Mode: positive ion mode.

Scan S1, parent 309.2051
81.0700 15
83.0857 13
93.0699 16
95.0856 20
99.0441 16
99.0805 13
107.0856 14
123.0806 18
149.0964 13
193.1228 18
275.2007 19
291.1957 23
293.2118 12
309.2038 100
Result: Unassigned. Retention 255 s.

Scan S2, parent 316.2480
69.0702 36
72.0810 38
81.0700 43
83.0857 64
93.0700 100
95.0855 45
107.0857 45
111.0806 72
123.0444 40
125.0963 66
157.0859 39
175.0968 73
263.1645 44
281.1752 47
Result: Composition C17H34NO4+; not identified further. Retention 252 s.

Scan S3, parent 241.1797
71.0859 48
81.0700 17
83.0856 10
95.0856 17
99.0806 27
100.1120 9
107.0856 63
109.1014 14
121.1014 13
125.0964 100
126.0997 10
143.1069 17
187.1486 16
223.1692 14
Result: Peaks explained: 125.0964 C8H13O+, 107.0856 C8H11+. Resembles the [M+H]+ spectrum of FA 18:3;O (m/z 295.2268); the precursor differs by -C4H6. Formula C14H24O3, [M+H]+. The formula is firmer than the structure. Retention 253 s.

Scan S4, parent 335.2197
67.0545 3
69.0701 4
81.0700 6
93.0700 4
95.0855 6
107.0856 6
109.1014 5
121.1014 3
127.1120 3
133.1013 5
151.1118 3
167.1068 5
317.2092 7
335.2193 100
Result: Composition C18H32NaO4+; not identified further. This ion alone may not settle the call. Retention 261 s.

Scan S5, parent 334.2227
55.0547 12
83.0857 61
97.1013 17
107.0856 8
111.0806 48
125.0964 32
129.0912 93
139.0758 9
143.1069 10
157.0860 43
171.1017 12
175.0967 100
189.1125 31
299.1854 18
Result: Ion C16H32NO6+, likely [M+NH4]+ of C16H28O6; structure open. Retention 249 s.

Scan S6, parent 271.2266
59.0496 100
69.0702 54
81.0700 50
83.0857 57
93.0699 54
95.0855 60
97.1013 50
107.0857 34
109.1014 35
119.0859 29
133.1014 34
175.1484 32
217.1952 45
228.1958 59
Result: Composition C16H31O3+; not identified further. Retention 246 s.

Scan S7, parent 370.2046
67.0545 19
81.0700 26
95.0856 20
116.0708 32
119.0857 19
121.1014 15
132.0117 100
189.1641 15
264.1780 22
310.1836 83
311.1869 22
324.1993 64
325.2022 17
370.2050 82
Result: Ion C19H32NO4S+, likely [M+H]+ of C19H31NO4S; structure open. Likely class: Carboxylic acids and derivatives. Retention 254 s.

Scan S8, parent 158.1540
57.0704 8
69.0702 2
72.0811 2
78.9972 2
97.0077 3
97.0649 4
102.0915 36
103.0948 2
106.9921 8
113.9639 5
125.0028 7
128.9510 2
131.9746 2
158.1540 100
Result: Composition C9H20NO+; not identified further. Retention 246 s.

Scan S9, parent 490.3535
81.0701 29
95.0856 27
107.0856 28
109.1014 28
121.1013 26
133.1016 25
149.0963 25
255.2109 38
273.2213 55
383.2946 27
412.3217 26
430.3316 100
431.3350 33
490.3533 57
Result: Ion C29H48NO5+, likely [M+H]+ of C29H47NO5; structure open. Retention 246 s.
Structure candidates for C29H47NO5 [M+H]+, most likely first: CC(=O)OC1CC(CO)CNC12OC1CC3C4CCC5CC(O)CCC5(C)C4CCC3(C)C1C2C (in silico): 0.10; something else: 0.90

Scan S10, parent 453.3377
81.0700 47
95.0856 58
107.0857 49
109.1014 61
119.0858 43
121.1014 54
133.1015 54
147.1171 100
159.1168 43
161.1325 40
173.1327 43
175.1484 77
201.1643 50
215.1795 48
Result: Peaks explained: 175.1484 C13H19+, 147.1171 C11H15+, 109.1014 C8H13+. Composition C30H45O3+; not identified further. Likely class: Prenol lipids. Retention 260 s.

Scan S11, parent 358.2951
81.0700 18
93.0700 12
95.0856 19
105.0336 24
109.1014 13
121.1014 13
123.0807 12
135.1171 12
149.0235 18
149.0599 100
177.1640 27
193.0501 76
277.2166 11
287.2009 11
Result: Composition C20H40NO4+; not identified further. This ion alone may not settle the call. Retention 259 s.

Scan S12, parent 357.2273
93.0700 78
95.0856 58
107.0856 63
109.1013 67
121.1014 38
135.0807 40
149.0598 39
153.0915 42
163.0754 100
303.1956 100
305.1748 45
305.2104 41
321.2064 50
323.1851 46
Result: Fragment formulas: 303.1956 C19H27O3+, 163.0754 C10H11O2+. Ion C19H33O6+, likely [M+H]+ of C19H32O6; structure open. Retention 253 s.

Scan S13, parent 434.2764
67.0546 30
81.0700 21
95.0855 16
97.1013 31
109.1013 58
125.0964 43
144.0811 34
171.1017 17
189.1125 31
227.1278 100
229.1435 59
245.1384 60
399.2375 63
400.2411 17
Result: Assigned ions: 399.2375 C21H35O7+, 227.1278 C12H19O4+. Composition C21H40NO8+; not identified further. Retention 257 s.

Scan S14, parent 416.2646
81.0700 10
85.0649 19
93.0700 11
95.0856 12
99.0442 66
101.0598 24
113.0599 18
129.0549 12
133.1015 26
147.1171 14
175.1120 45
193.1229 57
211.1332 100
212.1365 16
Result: Ion C21H38NO7+, likely [M+NH4]+ of C21H34O7; structure open. Retention 256 s.

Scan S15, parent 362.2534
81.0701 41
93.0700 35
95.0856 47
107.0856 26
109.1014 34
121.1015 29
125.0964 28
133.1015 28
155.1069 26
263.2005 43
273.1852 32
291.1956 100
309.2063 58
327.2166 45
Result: Ion C18H36NO6+, likely [M+NH4]+ of C18H32O6; structure open. Retention 248 s.

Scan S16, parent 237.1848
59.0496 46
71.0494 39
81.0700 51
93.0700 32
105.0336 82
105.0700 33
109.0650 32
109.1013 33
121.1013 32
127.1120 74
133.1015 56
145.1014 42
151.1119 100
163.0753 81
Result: Ion C15H25O2+, likely [M+H]+ of C15H24O2; structure open. Retention 261 s.

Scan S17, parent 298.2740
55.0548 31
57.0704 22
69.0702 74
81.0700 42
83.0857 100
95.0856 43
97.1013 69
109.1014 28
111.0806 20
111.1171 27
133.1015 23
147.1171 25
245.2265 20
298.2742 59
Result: Composition C18H36NO2+; not identified further. Retention 249 s.

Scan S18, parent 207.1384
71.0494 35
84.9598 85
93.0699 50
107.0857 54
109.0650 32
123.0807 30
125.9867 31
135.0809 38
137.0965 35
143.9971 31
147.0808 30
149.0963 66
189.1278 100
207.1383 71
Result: Fragment formulas: 189.1278 C13H17O+, 149.0963 C10H13O+. Composition C13H19O2+; not identified further. Retention 249 s.

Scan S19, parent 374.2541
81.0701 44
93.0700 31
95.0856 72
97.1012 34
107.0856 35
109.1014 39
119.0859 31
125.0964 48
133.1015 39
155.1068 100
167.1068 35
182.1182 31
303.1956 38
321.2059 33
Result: Composition C19H36NO6+; not identified further. This ion alone may not settle the call. Retention 251 s.

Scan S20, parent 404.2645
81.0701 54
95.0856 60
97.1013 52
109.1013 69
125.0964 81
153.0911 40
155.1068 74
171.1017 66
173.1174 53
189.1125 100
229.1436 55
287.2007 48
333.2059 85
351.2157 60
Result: Ion C20H38NO7+, likely [M+NH4]+ of C20H34O7; structure open. Retention 245 s.

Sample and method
Species: Homo sapiens
Acquired on: Q Exactive
Study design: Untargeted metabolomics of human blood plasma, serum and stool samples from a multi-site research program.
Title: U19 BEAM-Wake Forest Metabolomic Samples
Tags: Serum, Plasma, Fecal
Repository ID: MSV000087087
